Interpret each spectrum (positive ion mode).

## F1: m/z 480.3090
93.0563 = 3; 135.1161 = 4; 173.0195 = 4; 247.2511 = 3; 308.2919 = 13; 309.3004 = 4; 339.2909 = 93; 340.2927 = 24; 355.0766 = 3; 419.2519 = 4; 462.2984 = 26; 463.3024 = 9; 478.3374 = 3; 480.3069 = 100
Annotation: Level 3: LPE 18:1 | C23H46NO7P | [M+H]+. tR 8.4 min.
Peaks: 480.3069 C23H47NO7P+ (precursor) | 462.2984 C23H45NO6P+ loss of H2O | 339.2909 C21H39O3+ | 135.1161 C10H15+

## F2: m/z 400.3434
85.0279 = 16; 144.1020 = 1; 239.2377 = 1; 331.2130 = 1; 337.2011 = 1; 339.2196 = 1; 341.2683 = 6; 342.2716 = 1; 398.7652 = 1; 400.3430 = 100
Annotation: CAR 16:0, C23H45NO4, [M+H]+; acylcarnitine by its class-specific fragments. tR 8.7 min.
Peaks: 400.3430 C23H46NO4+ (precursor) | 341.2683 C20H37O4+ loss of C3H9N | 239.2377 C16H31O+ | 144.1020 C7H14NO2+ | 85.0279 C4H5O2+

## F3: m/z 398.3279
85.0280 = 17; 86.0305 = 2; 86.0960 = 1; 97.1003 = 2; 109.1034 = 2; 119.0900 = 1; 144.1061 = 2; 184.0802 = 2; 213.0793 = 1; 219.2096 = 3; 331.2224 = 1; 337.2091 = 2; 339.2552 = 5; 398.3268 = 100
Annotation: Composition C23H44NO4+; not identified further. (p = 0.95). tR 8.1 min.
Peaks: 398.3268 C23H44NO4+ (precursor) | 219.2096 C16H27+ | 97.1003 C7H13+ | 86.0960 C5H12N+ | 85.0280 C4H5O2+

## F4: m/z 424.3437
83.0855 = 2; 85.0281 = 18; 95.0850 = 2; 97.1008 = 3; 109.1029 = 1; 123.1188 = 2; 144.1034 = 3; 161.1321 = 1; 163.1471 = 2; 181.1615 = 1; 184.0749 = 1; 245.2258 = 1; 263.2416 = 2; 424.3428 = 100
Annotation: Composition C25H46NO4+; not identified further. (p = 0.99). tR 8.4 min.
Peaks: 424.3428 C25H46NO4+ (precursor) | 245.2258 C18H29+ | 163.1471 C12H19+ | 161.1321 C12H17+ | 97.1008 C7H13+ | 95.0850 C7H11+ | 85.0281 C4H5O2+ | 83.0855 C6H11+

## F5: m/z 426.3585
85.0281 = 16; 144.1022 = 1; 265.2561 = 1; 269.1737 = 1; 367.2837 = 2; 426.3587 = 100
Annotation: Composition C25H48NO4+; not identified further. (p = 1.00). tR 8.9 min.
Peaks: 426.3587 C25H48NO4+ (precursor) | 367.2837 C22H39O4+ loss of C3H9N | 269.1737 C15H25O4+ | 144.1022 C7H14NO2+ | 85.0281 C4H5O2+

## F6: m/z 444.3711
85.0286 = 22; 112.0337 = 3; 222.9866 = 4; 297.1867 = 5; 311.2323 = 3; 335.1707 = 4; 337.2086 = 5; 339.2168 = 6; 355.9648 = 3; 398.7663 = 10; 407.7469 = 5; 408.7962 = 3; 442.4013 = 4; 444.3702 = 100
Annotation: Level 3: CAR 18:0;O | C25H49NO5 | [M+H]+. tR 8.6 min.
Peaks: 444.3702 C25H50NO5+ (precursor) | 85.0286 C4H5O2+

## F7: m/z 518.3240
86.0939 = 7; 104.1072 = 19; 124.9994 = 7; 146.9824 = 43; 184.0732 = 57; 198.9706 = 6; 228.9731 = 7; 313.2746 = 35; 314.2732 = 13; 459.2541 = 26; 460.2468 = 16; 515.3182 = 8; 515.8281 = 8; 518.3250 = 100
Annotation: Composition C24H50NNaO7P+; not identified further. Class: Glycerophospholipids. (p = 1.00). tR 8.1 min.
Peaks: 518.3250 C24H50NNaO7P+ (precursor) | 313.2746 C19H37O3+ | 146.9824 C2H5NaO4P+ | 104.1072 C5H14NO+

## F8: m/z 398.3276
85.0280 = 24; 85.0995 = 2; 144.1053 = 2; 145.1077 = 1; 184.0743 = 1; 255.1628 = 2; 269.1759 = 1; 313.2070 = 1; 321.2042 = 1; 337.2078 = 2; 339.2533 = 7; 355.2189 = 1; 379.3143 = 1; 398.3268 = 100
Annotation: Composition C23H44NO4+; not identified further. Class: Fatty Acyls. (p = 0.99). tR 8.1 min.
Peaks: 398.3268 C23H44NO4+ (precursor) | 339.2533 C20H35O4+ loss of C3H9N | 269.1759 C15H25O4+ | 85.0280 C4H5O2+

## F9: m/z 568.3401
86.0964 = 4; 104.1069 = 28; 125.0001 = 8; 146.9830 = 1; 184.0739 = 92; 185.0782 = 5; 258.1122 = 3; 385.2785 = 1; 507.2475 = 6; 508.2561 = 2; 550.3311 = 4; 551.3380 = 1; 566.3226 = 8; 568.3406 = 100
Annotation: Level 3: LPC 22:6 | C30H50NO7P | [M+H]+. tR 8.0 min.
Peaks: 568.3406 C30H51NO7P+ (precursor) | 550.3311 C30H49NO6P+ loss of H2O | 184.0739 C5H15NO4P+ | 125.0001 C2H6O4P+ | 104.1069 C5H14NO+ | 86.0964 C5H12N+

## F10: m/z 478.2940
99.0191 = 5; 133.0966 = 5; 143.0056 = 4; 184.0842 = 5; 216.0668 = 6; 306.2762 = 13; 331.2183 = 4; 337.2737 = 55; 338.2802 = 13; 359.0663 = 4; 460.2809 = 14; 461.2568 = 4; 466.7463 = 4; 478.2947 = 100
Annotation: LPE 18:2, C23H44NO7P, [M+H]+; lysophosphatidylethanolamine by its class-specific fragments. Double-bond position and branching are not determined. tR 7.9 min.
Peaks: 478.2947 C23H45NO7P+ (precursor) | 460.2809 C23H43NO6P+ loss of H2O | 338.2802 C17H41NO3P+ | 337.2737 C21H37O3+ | 216.0668 C12H10NO3+

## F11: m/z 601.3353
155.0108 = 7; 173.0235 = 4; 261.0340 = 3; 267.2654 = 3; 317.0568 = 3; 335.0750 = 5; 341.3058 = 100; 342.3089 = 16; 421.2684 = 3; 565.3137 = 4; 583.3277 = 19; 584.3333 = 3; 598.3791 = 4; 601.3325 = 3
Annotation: Lipid LPI 18:0 (C27H53O12P, [M+H]+); chains and positions are not fixed. (p = 0.92). tR 8.9 min.
Peaks: 601.3325 C27H54O12P+ (precursor) | 565.3137 C27H50O10P+ loss of 2 H2O | 341.3058 C21H41O3+ | 335.0750 C9H20O11P+ | 155.0108 C3H8O5P+

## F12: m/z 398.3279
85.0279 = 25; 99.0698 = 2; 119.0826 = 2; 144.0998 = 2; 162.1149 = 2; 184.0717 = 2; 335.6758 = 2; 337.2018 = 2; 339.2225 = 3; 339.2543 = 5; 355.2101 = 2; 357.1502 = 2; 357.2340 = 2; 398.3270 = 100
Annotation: Composition C23H44NO4+; not identified further. (p = 0.99). tR 8.1 min.
Peaks: 398.3270 C23H44NO4+ (precursor) | 339.2543 C20H35O4+ loss of C3H9N | 85.0279 C4H5O2+

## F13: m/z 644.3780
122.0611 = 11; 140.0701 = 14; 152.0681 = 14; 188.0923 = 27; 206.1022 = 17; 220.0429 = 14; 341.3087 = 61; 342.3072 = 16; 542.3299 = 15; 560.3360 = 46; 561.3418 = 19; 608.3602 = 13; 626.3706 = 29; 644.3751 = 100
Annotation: C29H59NO12P+; most likely C29H58NO12P as [M+H]+. No structure assigned. (p = 0.90). tR 8.8 min.
Structure candidates for C29H58NO12P [M+H]+, most likely first: CCCCCCCCCCCCCCCCCC(=O)OCC(O)COP(=O)(O)OCCNCC1(O)OCC(O)C(O)C1O, p=0.16 | CCCCCCCCCCCCCCCCCC(=O)OC(CO)COP(=O)(O)OCCNCC1(O)OCC(O)C(O)C1O, p=0.16 | none of these, p=0.68
Peaks: 644.3751 C29H59NO12P+ (precursor) | 560.3360 C28H51NO8P+ loss of CH8O4 | 542.3299 C28H48NO9+ | 341.3087 C24H39N+• | 206.1022 C8H16NO5+ | 188.0923 C8H14NO4+ | 140.0701 C7H10NO2+

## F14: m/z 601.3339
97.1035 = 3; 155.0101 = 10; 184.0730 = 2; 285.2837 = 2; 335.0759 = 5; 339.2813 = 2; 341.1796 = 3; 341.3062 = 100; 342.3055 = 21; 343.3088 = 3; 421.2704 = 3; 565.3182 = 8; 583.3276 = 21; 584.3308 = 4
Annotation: Lipid LPI 18:0 (C27H53O12P, [M+H]+); chains and positions are not fixed. (p = 0.92). tR 8.9 min.
Peaks: 583.3276 C27H52O11P+ loss of H2O | 341.3062 C21H41O3+ | 155.0101 C3H8O5P+

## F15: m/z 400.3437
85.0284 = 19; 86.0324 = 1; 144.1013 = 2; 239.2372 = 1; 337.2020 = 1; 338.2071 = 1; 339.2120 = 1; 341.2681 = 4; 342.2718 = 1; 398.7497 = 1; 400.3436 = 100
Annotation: [M+H]+ of CAR 16:0, C23H45NO4 (rule-based lipid annotation). Branching and the place of the chain on the backbone are not determined. tR 8.7 min.
Peaks: 400.3436 C23H46NO4+ (precursor) | 341.2681 C20H37O4+ loss of C3H9N | 239.2372 C16H31O+ | 144.1013 C7H14NO2+ | 85.0284 C4H5O2+

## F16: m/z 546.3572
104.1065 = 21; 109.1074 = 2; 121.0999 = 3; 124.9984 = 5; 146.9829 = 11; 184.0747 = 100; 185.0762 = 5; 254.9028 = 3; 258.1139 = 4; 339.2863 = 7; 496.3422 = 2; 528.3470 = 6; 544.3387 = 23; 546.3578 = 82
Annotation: C28H53NO7P+; most likely C28H52NO7P as [M+H]+. No structure assigned. Class: Glycerophospholipids. (p = 0.96). tR 8.3 min.
Peaks: 546.3578 C28H53NO7P+ (precursor) | 528.3470 C28H51NO6P+ loss of H2O | 184.0747 C12H10NO+ | 104.1065 C5H14NO+

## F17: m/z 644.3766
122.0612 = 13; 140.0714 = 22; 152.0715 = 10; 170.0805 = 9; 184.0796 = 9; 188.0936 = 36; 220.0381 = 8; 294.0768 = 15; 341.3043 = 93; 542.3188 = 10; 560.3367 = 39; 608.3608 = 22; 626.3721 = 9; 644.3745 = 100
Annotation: C29H59NO12P+; most likely C29H58NO12P as [M+H]+. No structure assigned. (p = 0.91). tR 8.7 min.
Structure candidates for C29H58NO12P [M+H]+, most likely first: CCCCCCCCCCCCCCCCCC(=O)OCC(O)COP(=O)(O)OCCNCC1(O)OCC(O)C(O)C1O, p=0.16 | CCCCCCCCCCCCCCCCCC(=O)OC(CO)COP(=O)(O)OCCNCC1(O)OCC(O)C(O)C1O, p=0.16 | none of these, p=0.68
Peaks: 644.3745 C29H59NO12P+ (precursor) | 560.3367 C28H51NO8P+ loss of CH8O4 | 341.3043 C21H41O3+ | 170.0805 C8H12NO3+ | 152.0715 C8H10NO2+ | 140.0714 C7H10NO2+

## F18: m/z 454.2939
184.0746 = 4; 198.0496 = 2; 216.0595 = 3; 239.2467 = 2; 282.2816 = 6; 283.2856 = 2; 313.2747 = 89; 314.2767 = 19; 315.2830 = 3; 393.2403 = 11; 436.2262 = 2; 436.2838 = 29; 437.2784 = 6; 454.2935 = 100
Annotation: LPE 16:0, C21H44NO7P, [M+H]+; lysophosphatidylethanolamine by its class-specific fragments. Branching and the place of the chain on the backbone are not determined. tR 8.2 min.
Peaks: 454.2935 C21H45NO7P+ (precursor) | 436.2838 C21H43NO6P+ loss of H2O | 393.2403 C19H38O6P+ loss of C2H7NO | 313.2747 C19H37O3+

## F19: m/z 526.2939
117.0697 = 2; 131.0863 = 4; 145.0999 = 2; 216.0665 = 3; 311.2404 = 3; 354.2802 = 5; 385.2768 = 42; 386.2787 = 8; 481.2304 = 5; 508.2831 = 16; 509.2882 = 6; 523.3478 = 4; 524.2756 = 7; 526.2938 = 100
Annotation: Fragments are those of a lysophosphatidylethanolamine. Mass fits LPE 22:6, C27H44NO7P, as [M+H]+. tR 8.0 min.
Peaks: 526.2938 C27H45NO7P+ (precursor) | 508.2831 C27H43NO6P+ loss of H2O | 354.2802 C24H36NO+ | 216.0665 C12H10NO3+ | 131.0863 C10H11+ | 117.0697 C9H9+

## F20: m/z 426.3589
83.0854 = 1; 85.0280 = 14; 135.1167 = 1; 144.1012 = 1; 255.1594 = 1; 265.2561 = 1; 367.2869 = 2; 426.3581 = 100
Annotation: Composition C25H48NO4+; not identified further. (p = 1.00). tR 8.9 min.
Peaks: 426.3581 C25H48NO4+ (precursor) | 255.1594 C14H23O4+ | 144.1012 C7H14NO2+ | 85.0280 C4H5O2+

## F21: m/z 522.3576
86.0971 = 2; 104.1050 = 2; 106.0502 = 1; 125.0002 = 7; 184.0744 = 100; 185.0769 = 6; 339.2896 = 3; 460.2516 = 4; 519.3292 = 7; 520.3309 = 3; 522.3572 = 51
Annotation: Composition C26H53NO7P+; not identified further. (p = 1.00). tR 8.3 min.
Peaks: 522.3572 C26H53NO7P+ (precursor) | 184.0744 C12H10NO+ | 125.0002 C2H6O4P+

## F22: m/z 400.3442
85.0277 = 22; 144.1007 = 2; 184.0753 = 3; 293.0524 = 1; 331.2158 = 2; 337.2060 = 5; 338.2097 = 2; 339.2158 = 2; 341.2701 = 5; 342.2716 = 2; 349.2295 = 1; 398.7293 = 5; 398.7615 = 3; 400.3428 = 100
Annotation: acylcarnitine; CAR 16:0; C23H45NO4; [M+H]+. tR 8.6 min.
Peaks: 400.3428 C23H46NO4+ (precursor) | 341.2701 C20H37O4+ loss of C3H9N | 85.0277 C4H5O2+

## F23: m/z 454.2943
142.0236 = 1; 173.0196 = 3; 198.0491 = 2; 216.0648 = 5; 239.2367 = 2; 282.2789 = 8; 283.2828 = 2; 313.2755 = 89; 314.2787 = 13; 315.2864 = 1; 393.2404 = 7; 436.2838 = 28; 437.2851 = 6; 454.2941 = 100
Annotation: Lipid: LPE 16:0 (C21H44NO7P, [M+H]+). tR 8.2 min.
Peaks: 454.2941 C21H45NO7P+ (precursor) | 436.2838 C21H43NO6P+ loss of H2O | 393.2404 C19H38O6P+ loss of C2H7NO | 313.2755 C19H37O3+ | 282.2789 C18H36NO+

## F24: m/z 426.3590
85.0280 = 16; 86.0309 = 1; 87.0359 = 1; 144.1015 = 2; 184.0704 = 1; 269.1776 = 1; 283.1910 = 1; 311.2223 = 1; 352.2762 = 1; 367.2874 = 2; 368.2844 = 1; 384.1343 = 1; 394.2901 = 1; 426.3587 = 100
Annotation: acylcarnitine; CAR 18:1; C25H47NO4; [M+H]+. Double-bond position and branching are not determined. tR 8.8 min.
Peaks: 426.3587 C25H48NO4+ (precursor) | 311.2223 C18H31O4+ | 283.1910 C16H27O4+ | 144.1015 C7H14NO2+ | 85.0280 C4H5O2+

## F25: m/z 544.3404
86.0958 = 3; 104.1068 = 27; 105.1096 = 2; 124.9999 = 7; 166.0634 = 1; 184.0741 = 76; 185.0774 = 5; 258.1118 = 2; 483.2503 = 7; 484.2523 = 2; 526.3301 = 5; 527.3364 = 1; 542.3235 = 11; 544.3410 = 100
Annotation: [M+H]+ of LPC 20:4, C28H50NO7P (rule-based lipid annotation). tR 8.0 min.
Peaks: 544.3410 C28H51NO7P+ (precursor) | 526.3301 C28H49NO6P+ loss of H2O | 184.0741 C5H15NO4P+ | 124.9999 C2H6O4P+ | 104.1068 C5H14NO+ | 86.0958 C5H12N+

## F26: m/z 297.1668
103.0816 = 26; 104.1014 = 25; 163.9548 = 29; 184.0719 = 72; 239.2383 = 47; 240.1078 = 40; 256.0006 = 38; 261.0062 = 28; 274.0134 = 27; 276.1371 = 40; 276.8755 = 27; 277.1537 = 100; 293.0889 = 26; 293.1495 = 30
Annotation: Not annotated. tR 8.3 min.

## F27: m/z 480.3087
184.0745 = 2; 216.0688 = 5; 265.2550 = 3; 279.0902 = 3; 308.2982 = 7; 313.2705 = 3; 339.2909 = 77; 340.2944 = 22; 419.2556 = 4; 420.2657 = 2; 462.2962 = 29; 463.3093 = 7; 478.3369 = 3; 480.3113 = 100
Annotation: Level 3: LPE 18:1 | C23H46NO7P | [M+H]+. The chain is known only by its carbons and double bonds. tR 8.4 min.
Peaks: 480.3113 C23H47NO7P+ (precursor) | 462.2962 C23H45NO6P+ loss of H2O | 419.2556 C21H40O6P+ loss of C2H7NO | 339.2909 C21H39O3+

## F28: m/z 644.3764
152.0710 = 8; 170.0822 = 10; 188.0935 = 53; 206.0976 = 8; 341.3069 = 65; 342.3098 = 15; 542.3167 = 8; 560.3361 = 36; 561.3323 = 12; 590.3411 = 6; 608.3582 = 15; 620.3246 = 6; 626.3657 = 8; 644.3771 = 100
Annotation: C29H59NO12P+; most likely C29H58NO12P as [M+H]+. No structure assigned. (p = 0.92). tR 8.7 min.
Structure candidates for C29H58NO12P [M+H]+, most likely first: CCCCCCCCCCCCCCCCCC(=O)OCC(O)COP(=O)(O)OCCNCC1(O)OCC(O)C(O)C1O, p=0.17 | CCCCCCCCCCCCCCCCCC(=O)OC(CO)COP(=O)(O)OCCNCC1(O)OCC(O)C(O)C1O, p=0.17 | none of these, p=0.66
Peaks: 644.3771 C29H59NO12P+ (precursor) | 626.3657 C29H57NO11P+ loss of H2O | 608.3582 C29H55NO10P+ loss of 2 H2O | 560.3361 C28H51NO8P+ loss of CH8O4 | 206.0976 C15H12N+ | 152.0710 C8H10NO2+

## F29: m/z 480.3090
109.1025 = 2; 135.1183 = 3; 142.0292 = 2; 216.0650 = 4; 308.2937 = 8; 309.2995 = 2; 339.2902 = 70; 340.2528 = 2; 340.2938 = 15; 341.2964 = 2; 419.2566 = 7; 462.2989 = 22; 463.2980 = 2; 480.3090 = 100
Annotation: [M+H]+ of LPE 18:1, C23H46NO7P (rule-based lipid annotation). The chain is known only by its carbons and double bonds. tR 8.4 min.
Peaks: 480.3090 C23H47NO7P+ (precursor) | 462.2989 C23H45NO6P+ loss of H2O | 419.2566 C21H40O6P+ loss of C2H7NO | 339.2902 C21H39O3+ | 308.2937 C20H38NO+

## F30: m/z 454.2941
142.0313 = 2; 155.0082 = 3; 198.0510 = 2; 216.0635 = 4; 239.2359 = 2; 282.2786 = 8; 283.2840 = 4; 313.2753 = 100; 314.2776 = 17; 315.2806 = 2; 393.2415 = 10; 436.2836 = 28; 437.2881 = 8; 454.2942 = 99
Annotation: [M+H]+ of LPE 16:0, C21H44NO7P (rule-based lipid annotation). tR 8.2 min.
Peaks: 454.2942 C21H45NO7P+ (precursor) | 436.2836 C21H43NO6P+ loss of H2O | 393.2415 C19H38O6P+ loss of C2H7NO | 313.2753 C19H37O3+ | 282.2786 C18H36NO+ | 216.0635 C5H15NO6P+

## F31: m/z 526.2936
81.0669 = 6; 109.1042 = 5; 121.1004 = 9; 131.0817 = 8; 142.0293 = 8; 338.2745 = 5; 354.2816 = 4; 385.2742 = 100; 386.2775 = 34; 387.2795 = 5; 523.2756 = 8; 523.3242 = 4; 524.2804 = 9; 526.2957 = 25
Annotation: Fragments are those of a lysophosphatidylethanolamine. Mass fits LPE 22:6, C27H44NO7P, as [M+H]+. tR 7.9 min.
Peaks: 526.2957 C27H45NO7P+ (precursor) | 385.2742 C25H37O3+ | 121.1004 C9H13+

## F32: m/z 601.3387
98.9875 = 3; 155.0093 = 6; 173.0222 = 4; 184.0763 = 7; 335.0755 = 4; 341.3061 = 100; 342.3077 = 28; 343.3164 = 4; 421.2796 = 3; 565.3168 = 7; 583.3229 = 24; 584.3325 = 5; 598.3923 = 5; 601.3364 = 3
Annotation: Lipid LPI 18:0 (C27H53O12P, [M+H]+); chains and positions are not fixed. (p = 0.91). tR 8.8 min.
Peaks: 601.3364 C27H54O12P+ (precursor) | 583.3229 C27H52O11P+ loss of H2O | 565.3168 C27H50O10P+ loss of 2 H2O | 341.3061 C21H41O3+ | 155.0093 C3H8O5P+

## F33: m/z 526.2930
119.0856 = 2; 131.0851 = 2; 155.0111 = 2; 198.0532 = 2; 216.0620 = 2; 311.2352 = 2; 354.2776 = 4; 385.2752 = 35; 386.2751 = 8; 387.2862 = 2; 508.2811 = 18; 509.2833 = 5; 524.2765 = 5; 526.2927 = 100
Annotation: [M+H]+ of LPE 22:6, C27H44NO7P (rule-based lipid annotation). The chain is known only by its carbons and double bonds. tR 8.0 min.
Peaks: 526.2927 C27H45NO7P+ (precursor) | 508.2811 C27H43NO6P+ loss of H2O | 385.2752 C25H37O3+ | 216.0620 C5H15NO6P+ | 198.0532 C5H13NO5P+ | 155.0111 C3H8O5P+ | 131.0851 C10H11+ | 119.0856 C9H11+

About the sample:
Sample origin: Mus musculus
Mass spectrometer: maXis
Preparation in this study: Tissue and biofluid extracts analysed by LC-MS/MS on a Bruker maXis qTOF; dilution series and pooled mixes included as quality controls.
Treatment: poly I:C, no Streptococcus
Material: fetal liver
Title: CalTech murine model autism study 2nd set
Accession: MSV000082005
